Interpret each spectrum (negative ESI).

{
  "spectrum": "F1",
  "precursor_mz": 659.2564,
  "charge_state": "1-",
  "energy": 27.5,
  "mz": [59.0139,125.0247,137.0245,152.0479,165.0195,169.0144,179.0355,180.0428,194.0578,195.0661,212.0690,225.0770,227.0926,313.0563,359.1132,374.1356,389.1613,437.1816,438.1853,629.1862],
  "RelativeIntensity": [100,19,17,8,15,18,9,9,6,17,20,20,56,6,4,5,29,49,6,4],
  "annotation": ["C2H3O2-","C6H5O3-","C7H5O3-","","C8H5O4-","C7H5O5-","C9H7O4-","","","C10H11O4-","C10H12O5-•","C11H13O5-","C11H15O5-","C13H13O9-","C19H19O7-","","C21H25O7-","C22H29O9-","",""]
}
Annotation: Ion C30H43O16-, likely [M+CH3COO]- of C28H40O14; structure open. (p = 0.89).
Chance of each structure for C28H40O14 [M+CH3COO]-: COc1cc(CCCO)cc(OC)c1OC(CO)C(O)c1cc(OC)c(OC2OC(CO)C(O)C(O)C2O)c(OC)c1 (in silico), p=19% | none of these, p=81%

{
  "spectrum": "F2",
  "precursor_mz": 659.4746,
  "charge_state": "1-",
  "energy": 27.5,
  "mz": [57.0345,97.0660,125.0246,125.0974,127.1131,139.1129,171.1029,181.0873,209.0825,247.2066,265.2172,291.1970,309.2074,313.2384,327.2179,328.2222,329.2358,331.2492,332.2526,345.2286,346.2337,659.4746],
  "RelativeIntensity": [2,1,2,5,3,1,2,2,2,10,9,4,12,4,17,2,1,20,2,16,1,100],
  "annotation": ["C3H5O-","C6H9O-","C6H5O3-","C8H13O-","C8H15O-","C9H15O-","C9H15O3-","C10H13O3-","C11H13O4-","C17H27O-","C17H29O2-","C18H27O3-","C18H29O4-","C18H33O4-","C18H31O5-","","","C18H35O5-","","C18H33O6-","","C36H67O10- (precursor)"]
}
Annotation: Level 4: C36H68O10 | [M-H]-.

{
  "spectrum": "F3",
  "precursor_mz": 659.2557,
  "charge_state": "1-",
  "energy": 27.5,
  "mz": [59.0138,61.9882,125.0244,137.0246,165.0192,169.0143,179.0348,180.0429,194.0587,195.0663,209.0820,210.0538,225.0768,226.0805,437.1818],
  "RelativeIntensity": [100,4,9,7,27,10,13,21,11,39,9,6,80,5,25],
  "annotation": ["C2H3O2-","","C6H5O3-","C7H5O3-","C8H5O4-","C7H5O5-","C9H7O4-","C9H8O4-•","C10H10O4-•","C10H11O4-","C11H13O4-","","C11H13O5-","","C22H29O9-"]
}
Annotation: Ion C30H43O16-, likely [M+CH3COO]- of C28H40O14; structure open. (p = 0.90).
Chance of each structure for C28H40O14 [M+CH3COO]-: COc1cc(CCCO)cc(OC)c1OC(CO)C(O)c1cc(OC)c(OC2OC(CO)C(O)C(O)C2O)c(OC)c1 (in silico), p=19% | none of these, p=81%

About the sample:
Species named by the depositors: Callistemon rigidus
Acquired on: Q Exactive
Project: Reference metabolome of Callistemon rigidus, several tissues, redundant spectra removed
